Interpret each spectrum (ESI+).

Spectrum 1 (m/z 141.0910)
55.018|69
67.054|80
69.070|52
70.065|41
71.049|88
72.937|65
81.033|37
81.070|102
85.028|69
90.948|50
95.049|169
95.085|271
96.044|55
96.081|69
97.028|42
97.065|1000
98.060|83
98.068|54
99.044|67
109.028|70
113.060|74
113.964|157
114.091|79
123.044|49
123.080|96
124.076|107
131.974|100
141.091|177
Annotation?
The ion is C8H13O2+. (p = 0.99). Retention 0.4 min.
Assigned peaks: 141.091 precursor; 123.080 C8H11O+ (loss of H2O); 113.060 C6H9O2+ (loss of C2H4); 99.044 C5H7O2+ (loss of C3H6); 97.065 C6H9O+ (loss of C2H4O); 97.028 C5H5O2+ (loss of C3H8); 95.085 C7H11+ (loss of CH2O2); 95.049 C6H7O+ (loss of C2H6O); 85.028 C4H5O2+ (loss of C4H8); 81.070 C6H9+ (loss of C2H4O2); 71.049 C4H7O+ (loss of C4H6O); 69.070 C5H9+ (loss of C3H4O2); 67.054 C5H7+ (loss of C3H6O2); 55.018 C3H3O+ (loss of C5H10O)

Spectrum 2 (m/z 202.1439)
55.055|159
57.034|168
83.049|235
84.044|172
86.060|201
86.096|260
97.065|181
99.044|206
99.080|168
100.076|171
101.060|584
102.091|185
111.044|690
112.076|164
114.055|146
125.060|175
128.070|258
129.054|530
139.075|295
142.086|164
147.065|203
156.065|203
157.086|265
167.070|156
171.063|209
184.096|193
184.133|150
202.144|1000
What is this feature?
Likely formula C10H19NO3 ([M+H]+, ion C10H20NO3+). (p = 0.72). Retention 0.5 min.
Assigned peaks: 202.144 precursor; 184.133 C10H18NO2+ (loss of H2O); 157.086 C8H13O3+ (loss of C2H7N); 142.086 C7H12NO2+ (loss of C3H8O); 139.075 C8H11O2+ (loss of C2H9NO); 129.054 C6H9O3+ (loss of C4H11N); 128.070 C6H10NO2+ (loss of C4H10O); 125.060 C7H9O2+ (loss of C3H11NO); 114.055 C5H8NO2+ (loss of C5H12O); 112.076 C6H10NO+ (loss of C4H10O2); 111.044 C6H7O2+ (loss of C4H13NO); 102.091 C5H12NO+; 101.060 C5H9O2+; 100.076 C5H10NO+; 99.080 C6H11O+; 99.044 C5H7O2+; 97.065 C6H9O+; 86.096 C5H12N+; 86.060 C4H8NO+; 84.044 C4H6NO+; 83.049 C5H7O+; 57.034 C3H5O+; 55.055 C4H7+

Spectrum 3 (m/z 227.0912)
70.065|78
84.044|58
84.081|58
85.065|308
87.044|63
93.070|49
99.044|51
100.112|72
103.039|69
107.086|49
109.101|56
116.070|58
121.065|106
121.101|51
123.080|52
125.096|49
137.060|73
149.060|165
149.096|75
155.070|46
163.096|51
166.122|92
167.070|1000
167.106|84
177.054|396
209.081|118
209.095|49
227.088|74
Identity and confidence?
Likely formula C11H14O5 ([M+H]+, ion C11H15O5+). (p = 0.94). Retention 0.5 min.
Assigned peaks: 209.081 C11H13O4+ (loss of H2O); 177.054 C10H9O3+ (loss of CH6O2); 167.070 C9H11O3+ (loss of C2H4O2); 155.070 C8H11O3+ (loss of C3H4O2); 149.096 C10H13O+ (loss of CH2O4); 149.060 C9H9O2+ (loss of C2H6O3); 137.060 C8H9O2+ (loss of C3H6O3); 125.096 C8H13O+; 123.080 C8H11O+; 121.101 C9H13+; 121.065 C8H9O+; 109.101 C8H13+; 107.086 C8H11+; 103.039 C4H7O3+; 99.044 C5H7O2+; 93.070 C7H9+; 87.044 C4H7O2+; 85.065 C5H9O+

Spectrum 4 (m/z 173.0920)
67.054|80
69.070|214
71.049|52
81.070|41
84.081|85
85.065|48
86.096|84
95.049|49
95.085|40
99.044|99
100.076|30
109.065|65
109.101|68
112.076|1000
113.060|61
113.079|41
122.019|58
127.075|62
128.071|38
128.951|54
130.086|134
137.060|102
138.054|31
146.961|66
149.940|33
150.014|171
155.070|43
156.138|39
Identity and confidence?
The ion is C7H13N2O3+. (p = 0.99). Retention 0.5 min.
Assigned peaks: 130.086 C6H12NO2+ (loss of HNCO); 113.060 C6H9O2+ (loss of CH4N2O); 112.076 C6H10NO+ (loss of CH3NO2); 99.044 C5H7O2+ (loss of C2H6N2O); 95.049 C6H7O+ (loss of CH6N2O2); 86.096 C5H12N+ (loss of C2HNO3); 85.065 C5H9O+ (loss of C2H4N2O2); 84.081 C5H10N+ (loss of C2H3NO3); 81.070 C6H9+ (loss of CH4N2O3); 71.049 C4H7O+; 69.070 C5H9+; 67.054 C5H7+

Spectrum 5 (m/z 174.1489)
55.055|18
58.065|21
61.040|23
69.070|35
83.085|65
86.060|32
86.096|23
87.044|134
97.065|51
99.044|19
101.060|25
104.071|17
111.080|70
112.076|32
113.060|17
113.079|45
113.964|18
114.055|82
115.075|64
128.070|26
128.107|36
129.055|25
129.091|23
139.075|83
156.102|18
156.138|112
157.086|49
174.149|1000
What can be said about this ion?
The ion is C9H20NO2+. (p = 0.97). Retention 0.5 min.
Assigned peaks: 174.149 precursor; 156.138 C9H18NO+ (loss of H2O); 129.091 C7H13O2+ (loss of C2H7N); 128.107 C7H14NO+ (loss of C2H6O); 115.075 C6H11O2+ (loss of C3H9N); 112.076 C6H10NO+ (loss of C3H10O); 111.080 C7H11O+ (loss of C2H9NO); 104.071 C4H10NO2+ (loss of C5H10); 101.060 C5H9O2+ (loss of C4H11N); 97.065 C6H9O+ (loss of C3H11NO); 87.044 C4H7O2+ (loss of C5H13N); 86.096 C5H12N+ (loss of C4H8O2); 86.060 C4H8NO+ (loss of C5H12O); 83.085 C6H11+ (loss of C3H9NO2); 69.070 C5H9+; 58.065 C3H8N+; 55.055 C4H7+

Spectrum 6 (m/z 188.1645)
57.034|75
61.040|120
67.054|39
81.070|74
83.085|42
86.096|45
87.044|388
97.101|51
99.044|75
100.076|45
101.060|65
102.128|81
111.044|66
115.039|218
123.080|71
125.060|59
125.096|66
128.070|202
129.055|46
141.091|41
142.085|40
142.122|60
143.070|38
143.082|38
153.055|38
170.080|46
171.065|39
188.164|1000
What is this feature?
The ion is C10H22NO2+. (p = 0.95). Retention 0.5 min.
Assigned peaks: 188.164 precursor; 142.122 C8H16NO+ (loss of C2H6O); 125.096 C8H13O+ (loss of C2H9NO); 102.128 C6H16N+ (loss of C4H6O2); 101.060 C5H9O2+ (loss of C5H13N); 100.076 C5H10NO+ (loss of C5H12O); 99.044 C5H7O2+ (loss of C5H15N); 97.101 C7H13+ (loss of C3H9NO2); 87.044 C4H7O2+; 86.096 C5H12N+; 83.085 C6H11+; 81.070 C6H9+; 67.054 C5H7+; 57.034 C3H5O+

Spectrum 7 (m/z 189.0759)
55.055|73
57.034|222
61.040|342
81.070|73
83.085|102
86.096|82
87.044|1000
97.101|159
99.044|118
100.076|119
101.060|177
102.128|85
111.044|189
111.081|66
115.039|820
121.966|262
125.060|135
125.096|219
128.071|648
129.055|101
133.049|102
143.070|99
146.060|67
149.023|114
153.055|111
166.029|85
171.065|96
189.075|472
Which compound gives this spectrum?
The ion is C8H13O5+. (p = 0.97). Retention 0.5 min.
Assigned peaks: 189.075 precursor; 171.065 C8H11O4+ (loss of H2O); 153.055 C8H9O3+ (loss of 2 H2O); 143.070 C7H11O3+ (loss of CH2O2); 133.049 C5H9O4+ (loss of C3H4O); 129.055 C6H9O3+ (loss of C2H4O2); 125.060 C7H9O2+ (loss of CH2O2 + H2O); 115.039 C5H7O3+ (loss of C3H6O2); 111.081 C7H11O+ (loss of CH2O4); 111.044 C6H7O2+ (loss of C2H6O3); 101.060 C5H9O2+ (loss of C3H4O3); 99.044 C5H7O2+ (loss of C3H6O3); 87.044 C4H7O2+; 83.085 C6H11+; 81.070 C6H9+; 57.034 C3H5O+; 55.055 C4H7+

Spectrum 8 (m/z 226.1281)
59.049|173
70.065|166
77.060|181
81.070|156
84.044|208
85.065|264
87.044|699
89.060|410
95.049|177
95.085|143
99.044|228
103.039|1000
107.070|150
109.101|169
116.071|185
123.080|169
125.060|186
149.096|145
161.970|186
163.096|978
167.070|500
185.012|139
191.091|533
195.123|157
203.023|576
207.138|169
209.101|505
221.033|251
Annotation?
The ion is C8H20NO6+. (p = 0.97). Retention 0.5 min.
Assigned peaks: 209.101 C8H17O6+ (loss of NH3); 191.091 C8H15O5+ (loss of H2O + NH3); 163.096 C7H15O4+ (loss of CH5NO2); 125.060 C7H9O2+; 107.070 C4H11O3+; 103.039 C4H7O3+; 99.044 C5H7O2+; 95.085 C7H11+; 95.049 C6H7O+; 89.060 C4H9O2+; 87.044 C4H7O2+; 85.065 C5H9O+; 81.070 C6H9+; 77.060 C3H9O2+; 59.049 C3H7O+

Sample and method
Source given for the study: built environment
Mass spectrometer: Q Exactive
Setting: research building
Material: plastic surface swab
Extract: 50% ethanol
Surface location: water_fountain
Method: C18 positive ESI Q Exactive Plus
Title: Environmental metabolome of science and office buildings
